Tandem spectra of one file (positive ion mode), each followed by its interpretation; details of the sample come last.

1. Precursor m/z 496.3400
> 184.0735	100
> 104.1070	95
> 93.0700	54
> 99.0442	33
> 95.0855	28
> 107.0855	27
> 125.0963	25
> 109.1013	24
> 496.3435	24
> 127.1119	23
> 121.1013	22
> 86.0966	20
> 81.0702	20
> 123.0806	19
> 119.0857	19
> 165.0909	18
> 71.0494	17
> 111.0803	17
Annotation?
Level 3: LPC 16:0 | C24H50NO7P | [M+H]+. The spectrum gives chain length, not branching or attachment site. Retention 260 s.

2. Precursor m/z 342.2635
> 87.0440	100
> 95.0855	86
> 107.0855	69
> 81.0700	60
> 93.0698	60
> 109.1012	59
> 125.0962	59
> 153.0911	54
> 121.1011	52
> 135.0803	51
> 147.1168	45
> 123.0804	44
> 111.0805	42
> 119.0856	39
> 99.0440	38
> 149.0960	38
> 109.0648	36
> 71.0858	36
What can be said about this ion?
Likely formula C19H32O4 ([M+NH4]+, ion C19H36NO4+). Confidence 0.97. Retention 222 s.

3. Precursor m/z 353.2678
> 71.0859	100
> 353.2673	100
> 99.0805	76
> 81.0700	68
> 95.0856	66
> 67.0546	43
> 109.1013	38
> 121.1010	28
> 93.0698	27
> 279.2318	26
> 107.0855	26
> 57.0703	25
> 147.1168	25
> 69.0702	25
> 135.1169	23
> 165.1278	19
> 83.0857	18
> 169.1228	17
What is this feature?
Composition C21H37O4+; not identified further. Confidence 1.00. Retention 263 s.

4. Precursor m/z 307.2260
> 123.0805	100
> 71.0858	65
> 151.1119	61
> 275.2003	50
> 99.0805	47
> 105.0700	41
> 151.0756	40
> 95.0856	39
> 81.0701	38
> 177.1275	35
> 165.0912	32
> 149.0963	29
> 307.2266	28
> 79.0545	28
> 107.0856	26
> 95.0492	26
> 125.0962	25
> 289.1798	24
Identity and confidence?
Composition C19H31O3+; not identified further. Confidence 1.00. Retention 251 s.

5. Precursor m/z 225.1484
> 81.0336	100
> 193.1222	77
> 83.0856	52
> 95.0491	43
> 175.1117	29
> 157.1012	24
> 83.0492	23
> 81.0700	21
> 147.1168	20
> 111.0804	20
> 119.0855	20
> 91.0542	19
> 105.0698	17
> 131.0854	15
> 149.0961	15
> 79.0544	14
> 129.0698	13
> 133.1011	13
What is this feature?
Composition C13H21O3+; not identified further. Confidence 1.00. Retention 228 s.

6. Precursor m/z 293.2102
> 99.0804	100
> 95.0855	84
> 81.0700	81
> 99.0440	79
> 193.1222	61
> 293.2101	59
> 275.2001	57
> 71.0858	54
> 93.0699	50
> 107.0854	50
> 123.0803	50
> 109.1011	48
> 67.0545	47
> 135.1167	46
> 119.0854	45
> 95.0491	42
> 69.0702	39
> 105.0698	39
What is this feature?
Composition C18H29O3+; not identified further. Confidence 1.00. Retention 225 s.

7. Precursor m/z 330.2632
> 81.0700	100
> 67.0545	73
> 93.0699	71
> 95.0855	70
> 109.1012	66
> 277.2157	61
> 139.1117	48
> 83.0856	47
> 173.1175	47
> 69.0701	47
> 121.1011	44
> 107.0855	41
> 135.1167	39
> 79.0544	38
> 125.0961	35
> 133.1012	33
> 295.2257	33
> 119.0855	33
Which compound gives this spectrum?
Composition C18H36NO4+; not identified further. Confidence 1.00. Retention 234 s.

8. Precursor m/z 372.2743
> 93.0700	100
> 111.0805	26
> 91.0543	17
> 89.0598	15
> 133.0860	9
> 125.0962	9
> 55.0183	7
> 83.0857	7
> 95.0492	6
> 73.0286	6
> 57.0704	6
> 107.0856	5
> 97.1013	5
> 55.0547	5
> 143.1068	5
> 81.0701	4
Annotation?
Ion formula probably C20H38NO5+. Confidence 0.86. Retention 245 s.

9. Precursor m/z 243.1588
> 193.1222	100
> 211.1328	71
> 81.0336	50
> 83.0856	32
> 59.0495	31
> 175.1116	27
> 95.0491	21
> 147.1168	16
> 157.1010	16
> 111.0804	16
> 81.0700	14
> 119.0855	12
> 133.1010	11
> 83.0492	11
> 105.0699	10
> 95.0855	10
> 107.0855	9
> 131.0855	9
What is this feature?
Likely formula C13H22O4 ([M+H]+, ion C13H23O4+). Confidence 0.94. Retention 229 s.

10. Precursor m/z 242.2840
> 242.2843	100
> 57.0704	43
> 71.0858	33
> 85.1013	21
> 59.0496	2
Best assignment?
Composition C16H36N+; not identified further. Class: Organonitrogen compounds. Confidence 1.00. Retention 267 s.

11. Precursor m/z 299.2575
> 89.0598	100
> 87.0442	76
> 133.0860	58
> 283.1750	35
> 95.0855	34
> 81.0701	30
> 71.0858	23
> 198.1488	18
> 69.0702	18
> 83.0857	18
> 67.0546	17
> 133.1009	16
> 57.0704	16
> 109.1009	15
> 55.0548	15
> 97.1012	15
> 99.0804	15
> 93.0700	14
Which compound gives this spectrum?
Composition C18H35O3+; not identified further. Confidence 1.00. Retention 250 s.

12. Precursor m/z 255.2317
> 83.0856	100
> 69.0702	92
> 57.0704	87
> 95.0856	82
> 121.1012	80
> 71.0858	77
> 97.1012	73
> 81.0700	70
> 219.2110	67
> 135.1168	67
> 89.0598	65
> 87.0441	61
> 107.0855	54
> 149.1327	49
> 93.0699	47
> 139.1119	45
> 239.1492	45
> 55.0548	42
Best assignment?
Composition C16H31O2+; not identified further. Class: Fatty Acyls. Confidence 1.00. Retention 256 s.

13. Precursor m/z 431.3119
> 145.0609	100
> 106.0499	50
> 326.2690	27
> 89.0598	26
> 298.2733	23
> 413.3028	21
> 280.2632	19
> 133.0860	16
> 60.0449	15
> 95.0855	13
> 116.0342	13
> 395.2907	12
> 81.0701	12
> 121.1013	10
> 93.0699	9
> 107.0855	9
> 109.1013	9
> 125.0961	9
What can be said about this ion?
Likely formula C22H42N2O6 ([M+H]+, ion C22H43N2O6+). Class: Carboxylic acids and derivatives. Confidence 0.95. Retention 260 s.
Structure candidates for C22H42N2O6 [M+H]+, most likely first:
30% N-3-hydroxy-13-methyl-hexadecanoyl glycyl-serine, CC(C)CCCCCCCCCCCC(O)CC(=O)NCC(=O)NC(CO)C(=O)O
3% CCCCCCCCCCCCCCC(O)CC(=O)NCC(=O)NC(CO)C(=O)O (in silico)
3% CCCC(C)CCCCCCCCCC(O)CC(=O)NCC(=O)NC(CO)C(=O)O
64% none of these

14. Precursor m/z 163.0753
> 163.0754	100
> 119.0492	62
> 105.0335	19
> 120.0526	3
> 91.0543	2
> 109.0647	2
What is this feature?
Composition C10H11O2+; not identified further. Possibly formed in the source. Confidence 1.00. Retention 256 s.

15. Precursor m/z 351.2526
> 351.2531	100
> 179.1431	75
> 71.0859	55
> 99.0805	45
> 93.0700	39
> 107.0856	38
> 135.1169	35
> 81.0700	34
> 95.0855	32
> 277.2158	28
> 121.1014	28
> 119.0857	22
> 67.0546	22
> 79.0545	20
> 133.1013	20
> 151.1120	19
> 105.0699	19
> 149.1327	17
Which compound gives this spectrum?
Composition C21H35O4+; not identified further. Confidence 1.00. Retention 249 s.

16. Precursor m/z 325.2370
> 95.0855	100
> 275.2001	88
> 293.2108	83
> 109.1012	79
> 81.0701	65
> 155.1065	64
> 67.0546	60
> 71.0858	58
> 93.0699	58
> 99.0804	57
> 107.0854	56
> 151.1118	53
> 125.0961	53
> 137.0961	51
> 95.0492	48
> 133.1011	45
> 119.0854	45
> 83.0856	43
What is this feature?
Composition C19H33O4+; not identified further. Class: Fatty Acyls. Confidence 1.00. Retention 256 s.

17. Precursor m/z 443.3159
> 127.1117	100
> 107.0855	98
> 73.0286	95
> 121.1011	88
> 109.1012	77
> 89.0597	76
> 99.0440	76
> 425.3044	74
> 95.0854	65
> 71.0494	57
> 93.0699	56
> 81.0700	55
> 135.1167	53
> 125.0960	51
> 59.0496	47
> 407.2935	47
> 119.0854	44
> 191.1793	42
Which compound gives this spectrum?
Composition C28H43O4+; not identified further. Confidence 1.00. Retention 226 s.

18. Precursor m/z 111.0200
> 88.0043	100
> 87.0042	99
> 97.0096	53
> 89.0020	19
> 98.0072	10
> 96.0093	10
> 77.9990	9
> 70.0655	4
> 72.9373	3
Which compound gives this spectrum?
No annotation. Retention 279 s.

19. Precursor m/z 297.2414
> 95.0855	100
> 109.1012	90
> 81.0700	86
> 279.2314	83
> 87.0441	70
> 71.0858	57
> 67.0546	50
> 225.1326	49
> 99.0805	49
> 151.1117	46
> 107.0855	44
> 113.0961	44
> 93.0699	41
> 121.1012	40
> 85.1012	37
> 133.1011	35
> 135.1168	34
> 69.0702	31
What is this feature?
Composition C18H33O3+; not identified further. Confidence 1.00. Retention 231 s.

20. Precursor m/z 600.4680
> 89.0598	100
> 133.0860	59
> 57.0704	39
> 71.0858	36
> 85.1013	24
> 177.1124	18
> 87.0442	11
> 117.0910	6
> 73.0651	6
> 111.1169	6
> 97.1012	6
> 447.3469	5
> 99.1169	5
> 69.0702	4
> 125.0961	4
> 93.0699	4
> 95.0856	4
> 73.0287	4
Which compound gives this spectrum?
Level 2: Polidocanol | C30H62O10 | [M+NH4]+ | CCCCCCCCCCCCOCCOCCOCCOCCOCCOCCOCCOCCOCCO Branching and double-bond position are not determined by this spectrum. Class: Organic oxygen compounds > Organooxygen compounds. Retention 279 s.

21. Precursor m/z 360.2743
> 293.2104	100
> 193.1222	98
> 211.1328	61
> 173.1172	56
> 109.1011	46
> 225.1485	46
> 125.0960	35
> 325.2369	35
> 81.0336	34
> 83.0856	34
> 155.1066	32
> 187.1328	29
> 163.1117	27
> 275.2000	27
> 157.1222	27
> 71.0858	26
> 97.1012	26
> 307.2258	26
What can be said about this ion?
Likely formula C19H34O5 ([M+NH4]+, ion C19H38NO5+). Class: Fatty Acyls. Confidence 0.99. Retention 228 s.

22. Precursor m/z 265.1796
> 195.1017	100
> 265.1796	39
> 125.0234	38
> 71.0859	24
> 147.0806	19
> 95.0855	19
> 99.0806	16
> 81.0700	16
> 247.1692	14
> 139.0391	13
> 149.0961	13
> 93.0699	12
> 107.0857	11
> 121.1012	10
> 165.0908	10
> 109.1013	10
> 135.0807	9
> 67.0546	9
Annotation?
Composition C16H25O3+; not identified further. Confidence 0.98. Retention 249 s.

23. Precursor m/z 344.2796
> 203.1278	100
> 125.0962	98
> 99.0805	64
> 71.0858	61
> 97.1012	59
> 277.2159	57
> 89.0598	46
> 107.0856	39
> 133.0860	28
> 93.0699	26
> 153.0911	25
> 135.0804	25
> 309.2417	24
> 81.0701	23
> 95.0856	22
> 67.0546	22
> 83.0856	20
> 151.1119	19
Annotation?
Composition C19H38NO4+; not identified further. Class: Fatty Acyls. Confidence 0.97. Retention 259 s.

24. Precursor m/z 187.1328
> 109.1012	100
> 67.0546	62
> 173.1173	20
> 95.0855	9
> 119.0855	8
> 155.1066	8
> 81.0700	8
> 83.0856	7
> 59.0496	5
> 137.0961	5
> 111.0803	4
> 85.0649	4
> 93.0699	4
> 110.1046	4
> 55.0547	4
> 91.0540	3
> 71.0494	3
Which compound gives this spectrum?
Likely formula C10H18O3 ([M+H]+, ion C10H19O3+). Confidence 0.99. Retention 229 s.
Structure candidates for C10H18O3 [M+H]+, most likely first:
33% Methyl 9-oxononanoate, COC(=O)CCCCCCCC=O
67% none of these

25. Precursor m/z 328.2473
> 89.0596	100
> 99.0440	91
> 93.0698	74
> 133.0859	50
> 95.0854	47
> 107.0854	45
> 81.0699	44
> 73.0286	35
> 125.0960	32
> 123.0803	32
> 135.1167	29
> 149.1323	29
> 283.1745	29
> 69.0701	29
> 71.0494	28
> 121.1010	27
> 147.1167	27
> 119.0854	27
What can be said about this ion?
Likely formula C18H30O4 ([M+NH4]+, ion C18H34NO4+). Confidence 0.92. Retention 225 s.

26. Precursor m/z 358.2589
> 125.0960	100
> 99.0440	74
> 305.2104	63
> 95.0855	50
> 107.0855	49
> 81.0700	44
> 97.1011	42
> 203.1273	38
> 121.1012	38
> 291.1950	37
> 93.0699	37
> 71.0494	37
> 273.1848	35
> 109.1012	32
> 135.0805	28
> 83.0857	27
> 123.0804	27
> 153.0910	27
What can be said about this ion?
Composition C19H36NO5+; not identified further. Class: Fatty Acyls. Confidence 1.00. Retention 233 s.

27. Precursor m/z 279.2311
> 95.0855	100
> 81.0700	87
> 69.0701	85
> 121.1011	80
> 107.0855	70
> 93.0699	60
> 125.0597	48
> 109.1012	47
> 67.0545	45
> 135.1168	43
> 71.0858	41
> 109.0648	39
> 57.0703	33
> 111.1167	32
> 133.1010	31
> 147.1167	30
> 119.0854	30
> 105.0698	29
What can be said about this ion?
Composition C18H31O2+; not identified further. Class: Fatty Acyls. Confidence 1.00. Retention 224 s.

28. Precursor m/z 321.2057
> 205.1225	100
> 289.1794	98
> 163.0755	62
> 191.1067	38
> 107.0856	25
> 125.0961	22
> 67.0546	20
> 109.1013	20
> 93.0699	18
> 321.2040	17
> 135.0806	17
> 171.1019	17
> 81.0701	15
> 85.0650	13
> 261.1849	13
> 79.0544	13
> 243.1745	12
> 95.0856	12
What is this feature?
Composition C19H29O4+; not identified further. Confidence 0.99. Retention 246 s.

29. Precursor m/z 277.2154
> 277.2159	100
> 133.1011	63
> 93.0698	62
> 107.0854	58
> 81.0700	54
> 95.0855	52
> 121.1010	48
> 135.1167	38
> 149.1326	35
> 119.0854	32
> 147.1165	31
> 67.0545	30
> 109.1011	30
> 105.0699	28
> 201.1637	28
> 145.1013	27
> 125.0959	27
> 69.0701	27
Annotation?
Composition C18H29O2+; not identified further. Confidence 1.00. Retention 235 s.

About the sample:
Source given for the study: environmental samples
Acquired on: Q Exactive
Preparation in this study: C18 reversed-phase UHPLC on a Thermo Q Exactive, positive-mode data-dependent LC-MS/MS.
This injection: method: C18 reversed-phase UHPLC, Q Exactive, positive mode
Project: EMP 500 Metabolomics
Tags: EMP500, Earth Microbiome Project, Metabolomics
